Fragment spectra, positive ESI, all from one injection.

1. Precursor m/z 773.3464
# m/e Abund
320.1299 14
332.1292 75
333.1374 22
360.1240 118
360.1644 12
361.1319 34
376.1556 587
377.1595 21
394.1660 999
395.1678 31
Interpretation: Unassigned. It comes off at 2.0 min.

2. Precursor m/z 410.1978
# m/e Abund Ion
70.0660 72 C4H8N+
302.1194 31
315.2837 23
330.1137 67 C21H16NO3+ loss of C3H12O2
334.1453 45 C21H20NO3+ loss of C3H8O2
346.1453 58 C22H20NO3+ loss of C2H8O2
348.1219 64 C21H18NO4+ loss of C3H10O
360.1223 33
360.1626 39
362.1389 321 C22H20NO4+ loss of C2H8O
364.1544 253 C22H22NO4+ loss of C2H6O
367.3554 29
371.9806 25
376.1563 128 C23H22NO4+ loss of CH6O
377.1630 78
390.1704 61
392.1383 53
392.1872 999 C24H26NO4+ loss of H2O
Interpretation: Ion C24H28NO5+, likely [M+H]+ of C24H27NO5; structure open. Estimated probability 0.97. It comes off at 2.1 min.
Candidates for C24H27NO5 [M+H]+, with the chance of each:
  Tylophorinicine, COc1cc2c3c(c4cc(OC)c(OC)cc4c2cc1OC)C(O)C1CCCN1C3 (17%)
  something else (83%)

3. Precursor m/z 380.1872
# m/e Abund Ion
70.0659 46 C4H8N+
316.1336 19
318.1489 23
330.1499 31
331.1570 31
332.1308 25
344.1291 71
345.1378 11
346.1446 109 C22H20NO3+ loss of CH6O
347.1526 76
360.1606 181
362.1760 999 C23H24NO3+ loss of H2O
380.1856 59 C23H26NO4+ precursor
Interpretation: Ion C23H26NO4+, likely [M+H]+ of C23H25NO4; structure open. Estimated probability 0.99. It comes off at 2.1 min.
Candidates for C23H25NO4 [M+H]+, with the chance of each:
  Pergularinine, COc1ccc2c3c(c4cc(OC)c(OC)cc4c2c1)CN1CCCC1C3O (18%)
  COc1ccc2c3c(c4cc(OC)c(OC)cc4c2c1)C(O)C1CCCN1C3 (12%)
  COc1cnc2c3c(c4cc(OC)c(OC)cc4c2c1)CC1CCCC1C3O (5%)
  something else (65%)

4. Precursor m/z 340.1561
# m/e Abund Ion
150.9516 21
236.0839 38
248.0847 28
251.1083 61 C17H15O2+ loss of C3H7NO2
264.0784 39
265.0862 32
278.0942 150
279.0659 58
279.1024 195 C18H15O3+ loss of C2H7NO
280.9123 17
293.0807 27
294.0903 147
309.1132 999 C19H17O4+ loss of CH5N
340.1552 498 C20H22NO4+ precursor
Interpretation: Composition C20H22NO4+; not identified further. Estimated probability 0.96. It comes off at 2.1 min.

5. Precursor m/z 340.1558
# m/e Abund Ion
236.0833 28
248.0838 41
251.1070 32
264.0804 36
265.0874 37
277.0884 13
278.0948 141
279.0664 64
279.1024 190 C18H15O3+ loss of C2H7NO
293.0819 17
294.0895 128
309.1130 999 C19H17O4+ loss of CH5N
340.1555 404 C20H22NO4+ precursor
Interpretation: Composition C20H22NO4+; not identified further. Estimated probability 0.96. It comes off at 2.1 min.

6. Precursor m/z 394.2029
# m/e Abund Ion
70.0660 999 C4H8N+
92.0119 13
311.1294 17
320.1293 15
325.1447 66 C20H21O4+ loss of C4H7N
332.1287 46 C21H18NO3+ loss of C3H10O
360.1240 68
376.1555 190
394.2047 323 C24H28NO4+ precursor
Interpretation: Composition C24H28NO4+; not identified further. Class: Phenanthrenes and derivatives. Estimated probability 0.98. It comes off at 2.1 min.

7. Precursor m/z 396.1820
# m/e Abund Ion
70.0661 147 C4H8N+
108.0809 29
237.0918 131 C16H13O2+
238.0991 57
250.0978 31
251.0711 42 C16H11O3+
266.0951 130 C20H12N+
281.1181 437 C18H17O3+
309.1131 999 C19H17O4+ loss of C4H9NO
310.1194 39
334.1434 32
335.1260 90 C21H19O4+ loss of C2H7NO
346.1422 29
349.1421 26
350.1760 100 C22H24NO3+ loss of CH2O2
360.1599 74 C23H22NO3+ loss of 2 H2O
378.1710 613 C23H24NO4+ loss of H2O
396.1809 754 C23H26NO5+ precursor
Interpretation: Composition C23H26NO5+; not identified further. Estimated probability 1.00. It comes off at 2.2 min.

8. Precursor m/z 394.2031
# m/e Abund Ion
70.0660 999 C4H8N+
311.1296 19
325.1443 75 C20H21O4+ loss of C4H7N
332.1294 29
360.1242 78
361.1316 10
376.1548 166
394.2045 323 C24H28NO4+ precursor
Interpretation: Composition C24H28NO4+; not identified further. Class: Phenanthrenes and derivatives. Estimated probability 0.98. It comes off at 2.2 min.

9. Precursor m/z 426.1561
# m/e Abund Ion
57.9199 34
295.0522 47
295.0978 139 C18H15O4+
311.1304 52
318.1143 81 C20H16NO3+
322.1091 68 C19H16NO4+
323.0923 259 C19H15O5+
339.1252 148
359.1140 60 C19H19O7+ loss of C4H5N
362.1403 385 C22H20NO4+ loss of CH2O2 + H2O
375.1092 44
379.1156 45 C22H19O6+ loss of CH5NO
390.1350 999 C23H20NO5+ loss of 2 H2O
408.1448 400 C23H22NO6+ loss of H2O
Interpretation: Ion C23H24NO7+, likely [M+H]+ of C23H23NO7; structure open. Estimated probability 0.91. It comes off at 2.2 min.

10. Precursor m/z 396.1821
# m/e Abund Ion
70.0656 138 C4H8N+
108.0806 25
207.0807 31
235.0753 26
237.0903 135 C16H13O2+
238.0981 65
250.0971 34
266.0931 141
278.0940 42
281.1169 465 C18H17O3+
309.1115 999 C19H17O4+ loss of C4H9NO
310.1194 43
334.1429 34
335.1261 78 C21H19O4+ loss of C2H7NO
350.1755 101 C22H24NO3+ loss of CH2O2
360.1581 49 C23H22NO3+ loss of 2 H2O
378.1692 495 C23H24NO4+ loss of H2O
396.1799 757 C23H26NO5+ precursor
Interpretation: Ion C23H26NO5+, likely [M+H]+ of C23H25NO5; structure open. Estimated probability 0.99. It comes off at 2.2 min.
Candidates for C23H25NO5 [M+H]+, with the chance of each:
  COc1ccc2c3c(c4cc(OC)c(OC)cc4c2c1)C(O)C1CCC[N+]1([O-])C3 (8%)
  tylophoridicine F, COc1ccc2c3c(c4cc(OC)c(OC)cc4c2c1)C[N+]1([O-])CCCC1C3O (5%)
  something else (87%)

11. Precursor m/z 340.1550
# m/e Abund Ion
73.0417 28
92.0060 43
94.0731 27
134.9560 27
151.9537 32
168.9614 34
178.9465 39
196.9578 35
236.0836 54
248.0839 47
265.0845 32
278.0941 83
279.0683 52
279.1013 183 C18H15O3+ loss of C2H7NO
294.0893 103
309.1122 999 C19H17O4+ loss of CH5N
316.8862 34
340.1541 367 C20H22NO4+ precursor
Interpretation: Composition C20H22NO4+; not identified further. Estimated probability 0.96. It comes off at 2.2 min.

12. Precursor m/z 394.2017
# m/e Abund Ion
70.0658 999 C4H8N+
311.1284 20
320.1287 14
325.1433 66 C20H21O4+ loss of C4H7N
332.1272 54 C21H18NO3+ loss of C3H10O
333.1356 13
360.1228 94
361.1310 13
376.1536 179
376.1918 16
394.2035 287 C24H28NO4+ precursor
Interpretation: Composition C24H28NO4+; not identified further. Estimated probability 0.98. It comes off at 2.2 min.

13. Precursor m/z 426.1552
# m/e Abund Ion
86.0602 21
134.0673 21
188.0084 18
244.2051 18
295.0965 82 C18H15O4+
318.1120 63 C20H16NO3+
323.0911 108 C19H15O5+
339.1227 24
347.1161 44
359.1154 31
360.0851 24
362.1387 339 C22H20NO4+ loss of CH2O2 + H2O
364.1548 98 C22H22NO4+ loss of CH2O3
375.1099 69
379.1175 27
390.1336 999 C23H20NO5+ loss of 2 H2O
408.1430 282 C23H22NO6+ loss of H2O
426.1491 38
Interpretation: Ion C23H24NO7+, likely [M+H]+ of C23H23NO7; structure open. Estimated probability 0.92. It comes off at 2.2 min.

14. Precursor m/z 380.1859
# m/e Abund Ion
70.0657 60 C4H8N+
84.0812 34
316.1330 19
318.1468 17
330.1492 28
331.1579 26
332.1291 29
344.1293 50
345.1359 14
346.1435 102 C22H20NO3+ loss of CH6O
347.1517 71
360.1594 187
362.1750 999 C23H24NO3+ loss of H2O
380.1816 83 C23H26NO4+ precursor
Interpretation: Composition C23H26NO4+; not identified further. Estimated probability 0.99. It comes off at 2.2 min.

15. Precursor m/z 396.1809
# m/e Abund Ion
70.0657 191 C4H8N+
108.0807 34
237.0904 158 C16H13O2+
238.0983 54
250.0992 39
251.0701 45 C16H11O3+
266.0932 168
281.1171 483 C18H17O3+
309.1118 999 C19H17O4+ loss of C4H9NO
310.1198 33
335.1254 93 C21H19O4+ loss of C2H7NO
344.1251 28
346.1434 29
350.1364 32
350.1752 95 C22H24NO3+ loss of CH2O2
360.1588 81 C23H22NO3+ loss of 2 H2O
378.1692 599 C23H24NO4+ loss of H2O
396.1795 767 C23H26NO5+ precursor
Interpretation: Ion C23H26NO5+, likely [M+H]+ of C23H25NO5; structure open. Estimated probability 0.99. It comes off at 2.2 min.
Candidates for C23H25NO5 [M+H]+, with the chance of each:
  COc1ccc2c3c(c4cc(OC)c(OC)cc4c2c1)C(O)C1CCC[N+]1([O-])C3 (8%)
  tylophoridicine F, COc1ccc2c3c(c4cc(OC)c(OC)cc4c2c1)C[N+]1([O-])CCCC1C3O (5%)
  something else (87%)

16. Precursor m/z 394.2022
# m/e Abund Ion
70.0657 999 C4H8N+
311.1278 17
320.1308 13
325.1435 66 C20H21O4+ loss of C4H7N
332.1277 32
333.1377 12
360.1228 70
376.1540 150
394.2032 253 C24H28NO4+ precursor
Interpretation: Composition C24H28NO4+; not identified further. Class: Phenanthrenes and derivatives. Estimated probability 0.98. It comes off at 2.3 min.

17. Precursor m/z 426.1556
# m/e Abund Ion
81.9476 20
195.2199 22
203.0423 22
295.0963 87 C18H15O4+
318.1104 47
319.1229 24
323.0919 57 C19H15O5+
335.9886 23
346.1053 39
347.1170 26
360.0860 21
362.1389 326 C22H20NO4+ loss of CH2O2 + H2O
364.1535 48 C22H22NO4+ loss of CH2O3
365.8296 26
375.1100 63
390.1333 999 C23H20NO5+ loss of 2 H2O
408.1435 332 C23H22NO6+ loss of H2O
426.1524 58 C23H24NO7+ precursor
Interpretation: Ion C23H24NO7+, likely [M+H]+ of C23H23NO7; structure open. Estimated probability 0.92. It comes off at 2.3 min.

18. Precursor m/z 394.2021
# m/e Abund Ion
70.0657 999 C4H8N+
309.1130 12
311.1274 14
325.1429 64 C20H21O4+ loss of C4H7N
332.1275 50 C21H18NO3+ loss of C3H10O
333.1362 15
334.1434 12
360.1225 86
361.1324 14
376.1537 192
394.2032 309 C24H28NO4+ precursor
Interpretation: Composition C24H28NO4+; not identified further. Class: Phenanthrenes and derivatives. Estimated probability 0.98. It comes off at 2.3 min.

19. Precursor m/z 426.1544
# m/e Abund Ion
65.9060 44
195.2406 51
253.2011 47
295.0980 147 C18H15O4+
323.0894 62 C19H15O5+
346.9350 59
362.1375 336 C22H20NO4+ loss of CH2O2 + H2O
364.1545 79 C22H22NO4+ loss of CH2O3
374.3120 52
375.1098 78
390.1329 999 C23H20NO5+ loss of 2 H2O
408.1425 282 C23H22NO6+ loss of H2O
Interpretation: Ion C23H24NO7+, likely [M+H]+ of C23H23NO7; structure open. Estimated probability 0.92. It comes off at 2.3 min.

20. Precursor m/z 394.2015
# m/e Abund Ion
70.0656 999 C4H8N+
311.1268 14
325.1421 73 C20H21O4+ loss of C4H7N
332.1273 35
360.1210 66
376.1527 176
394.2022 314 C24H28NO4+ precursor
Interpretation: Composition C24H28NO4+; not identified further. Class: Phenanthrenes and derivatives. Estimated probability 0.98. It comes off at 2.3 min.

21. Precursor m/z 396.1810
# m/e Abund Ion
70.0656 370 C4H8N+
71.0689 98
92.0110 39
237.0904 169 C16H13O2+
238.0968 64
266.0937 146
278.0912 39
281.1166 479 C18H17O3+
295.0948 38
309.1114 999 C19H17O4+ loss of C4H9NO
310.1183 42
334.1419 50 C21H20NO3+ loss of C2H6O2
335.1251 110 C21H19O4+ loss of C2H7NO
350.1367 43 C21H20NO4+ loss of C2H6O
350.1727 104 C22H24NO3+ loss of CH2O2
360.1570 74 C23H22NO3+ loss of 2 H2O
378.1685 589 C23H24NO4+ loss of H2O
396.1769 670 C23H26NO5+ precursor
Interpretation: Ion C23H26NO5+, likely [M+H]+ of C23H25NO5; structure open. Class: Phenanthrenes and derivatives. Estimated probability 0.99. It comes off at 2.3 min.
Candidates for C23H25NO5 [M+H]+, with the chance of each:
  COc1ccc2c3c(c4cc(OC)c(OC)cc4c2c1)C(O)C1CCC[N+]1([O-])C3 (8%)
  tylophoridicine F, COc1ccc2c3c(c4cc(OC)c(OC)cc4c2c1)C[N+]1([O-])CCCC1C3O (5%)
  something else (87%)

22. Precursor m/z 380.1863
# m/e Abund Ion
70.0658 64 C4H8N+
316.1336 11
318.1493 11
330.1485 23
331.1574 24
332.1291 23
344.1288 51
346.1436 99 C22H20NO3+ loss of CH6O
347.1520 71
360.1595 171
362.1750 999 C23H24NO3+ loss of H2O
380.1837 101 C23H26NO4+ precursor
Interpretation: Ion C23H26NO4+, likely [M+H]+ of C23H25NO4; structure open. Estimated probability 0.99. It comes off at 2.4 min.
Candidates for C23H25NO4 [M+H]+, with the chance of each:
  Pergularinine, COc1ccc2c3c(c4cc(OC)c(OC)cc4c2c1)CN1CCCC1C3O (18%)
  COc1ccc2c3c(c4cc(OC)c(OC)cc4c2c1)C(O)C1CCCN1C3 (12%)
  COc1cnc2c3c(c4cc(OC)c(OC)cc4c2c1)CC1CCCC1C3O (5%)
  something else (65%)

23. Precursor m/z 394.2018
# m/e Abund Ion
70.0656 999 C4H8N+
311.1277 14
325.1426 57 C20H21O4+ loss of C4H7N
332.1273 42 C21H18NO3+ loss of C3H10O
333.1349 15
360.1220 75
376.1530 179
394.2020 266 C24H28NO4+ precursor
Interpretation: Composition C24H28NO4+; not identified further. Estimated probability 0.98. It comes off at 2.4 min.

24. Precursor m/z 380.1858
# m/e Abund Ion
70.0656 65 C4H8N+
316.1326 18
330.1491 25
331.1556 16
332.1298 24
344.1273 43
345.1359 12
346.1432 102 C22H20NO3+ loss of CH6O
347.1500 73
360.1589 156
362.1744 999 C23H24NO3+ loss of H2O
380.1832 101 C23H26NO4+ precursor
Interpretation: Ion C23H26NO4+, likely [M+H]+ of C23H25NO4; structure open. Estimated probability 0.99. It comes off at 2.4 min.
Candidates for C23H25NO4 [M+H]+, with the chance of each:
  Pergularinine, COc1ccc2c3c(c4cc(OC)c(OC)cc4c2c1)CN1CCCC1C3O (18%)
  COc1ccc2c3c(c4cc(OC)c(OC)cc4c2c1)C(O)C1CCCN1C3 (12%)
  COc1cnc2c3c(c4cc(OC)c(OC)cc4c2c1)CC1CCCC1C3O (5%)
  something else (65%)

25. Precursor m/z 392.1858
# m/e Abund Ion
149.0230 12 C8H5O3+
309.1116 12 C19H17O4+ loss of C5H9N
330.1111 28 C21H16NO3+ loss of C3H10O
331.1206 12
332.1277 41 C21H18NO3+ loss of C3H8O
334.1460 8
346.1440 25 C22H20NO3+ loss of C2H6O
347.1526 7
348.1591 67 C22H22NO3+ loss of C2H4O
349.1397 7
358.1064 76
359.1140 16
362.1384 50 C22H20NO4+ loss of C2H6
368.9048 6
374.1381 136
376.1540 227 C23H22NO4+ loss of CH4
377.1620 56
392.1852 999 C24H26NO4+ precursor
Interpretation: Composition C24H26NO4+; not identified further. Another ion of the same compound would help confirm this. Estimated probability 0.95. It comes off at 2.4 min.

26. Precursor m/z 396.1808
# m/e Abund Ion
70.0658 356 C4H8N+
71.0691 67
86.0602 58 C4H8NO+
92.0056 73
237.0908 166 C16H13O2+
238.0993 68
266.0938 144
281.1176 447 C18H17O3+
309.1121 999 C19H17O4+ loss of C4H9NO
334.1446 43 C21H20NO3+ loss of C2H6O2
335.1271 99 C21H19O4+ loss of C2H7NO
346.1411 46 C22H20NO3+ loss of CH6O2
350.1382 63 C21H20NO4+ loss of C2H6O
350.1765 78 C22H24NO3+ loss of CH2O2
360.1606 66 C23H22NO3+ loss of 2 H2O
362.1364 43 C22H20NO4+ loss of CH6O
378.1692 509 C23H24NO4+ loss of H2O
396.1781 818 C23H26NO5+ precursor
Interpretation: Ion C23H26NO5+, likely [M+H]+ of C23H25NO5; structure open. Estimated probability 0.99. It comes off at 2.4 min.
Candidates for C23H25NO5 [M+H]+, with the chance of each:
  COc1ccc2c3c(c4cc(OC)c(OC)cc4c2c1)C(O)C1CCC[N+]1([O-])C3 (8%)
  tylophoridicine F, COc1ccc2c3c(c4cc(OC)c(OC)cc4c2c1)C[N+]1([O-])CCCC1C3O (5%)
  something else (87%)

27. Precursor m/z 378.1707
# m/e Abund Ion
68.0500 17 C4H6N+
70.0657 141 C4H8N+
237.0909 11 C16H13O2+
278.0947 20
281.1168 219 C18H17O3+ loss of C5H7NO
309.1118 78 C19H17O4+ loss of C4H7N
316.1330 11 C21H18NO2+ loss of C2H6O2
320.1267 25 C20H18NO3+ loss of C3H6O
321.1369 13
334.1440 23 C21H20NO3+ loss of C2H4O
336.1588 16 C21H22NO3+ loss of C2H2O
344.1273 15 C22H18NO3+ loss of CH6O
350.1753 20 C22H24NO3+ loss of CO
360.1591 34 C23H22NO3+ loss of H2O
362.1383 54 C22H20NO4+ loss of CH4
363.1456 17
376.1514 11
378.1696 999 C23H24NO4+ precursor
Interpretation: Composition C23H24NO4+; not identified further. Class: Phenanthrenes and derivatives. Estimated probability 0.99. Possibly an in-source product of scan 26. It comes off at 2.4 min.

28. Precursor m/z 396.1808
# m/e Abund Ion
70.0656 255 C4H8N+
71.0691 73
85.0628 44
237.0910 188 C16H13O2+
238.0995 62
266.0934 118
281.1165 556 C18H17O3+
309.1114 999 C19H17O4+ loss of C4H9NO
335.1290 68 C21H19O4+ loss of C2H7NO
350.1371 74 C21H20NO4+ loss of C2H6O
350.1756 121 C22H24NO3+ loss of CH2O2
360.1564 70 C23H22NO3+ loss of 2 H2O
378.1696 580 C23H24NO4+ loss of H2O
396.1782 842 C23H26NO5+ precursor
Interpretation: Ion C23H26NO5+, likely [M+H]+ of C23H25NO5; structure open. Estimated probability 0.99. It comes off at 2.5 min.
Candidates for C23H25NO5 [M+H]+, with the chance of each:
  COc1ccc2c3c(c4cc(OC)c(OC)cc4c2c1)C(O)C1CCC[N+]1([O-])C3 (8%)
  tylophoridicine F, COc1ccc2c3c(c4cc(OC)c(OC)cc4c2c1)C[N+]1([O-])CCCC1C3O (5%)
  something else (87%)

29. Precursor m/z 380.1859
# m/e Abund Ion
70.0657 59 C4H8N+
318.1494 13
330.1496 29
331.1553 20
332.1278 19
334.1453 10
344.1283 60
345.1370 15
346.1440 97 C22H20NO3+ loss of CH6O
347.1520 70
360.1594 168
362.1748 999 C23H24NO3+ loss of H2O
380.1844 154 C23H26NO4+ precursor
Interpretation: Ion C23H26NO4+, likely [M+H]+ of C23H25NO4; structure open. Estimated probability 0.99. It comes off at 2.5 min.
Candidates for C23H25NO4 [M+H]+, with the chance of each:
  Pergularinine, COc1ccc2c3c(c4cc(OC)c(OC)cc4c2c1)CN1CCCC1C3O (18%)
  COc1ccc2c3c(c4cc(OC)c(OC)cc4c2c1)C(O)C1CCCN1C3 (12%)
  COc1cnc2c3c(c4cc(OC)c(OC)cc4c2c1)CC1CCCC1C3O (5%)
  something else (65%)

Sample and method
Acquired on: LTQ Orbitrap
Preparation in this study: Pure compounds analysed on an LTQ Orbitrap in positive ionisation mode.
Material: pure plant-derived natural compound
Method: LTQ Orbitrap, positive mode
Run type: standard
Title: MSMS-Chooser-[PF021361-STds]
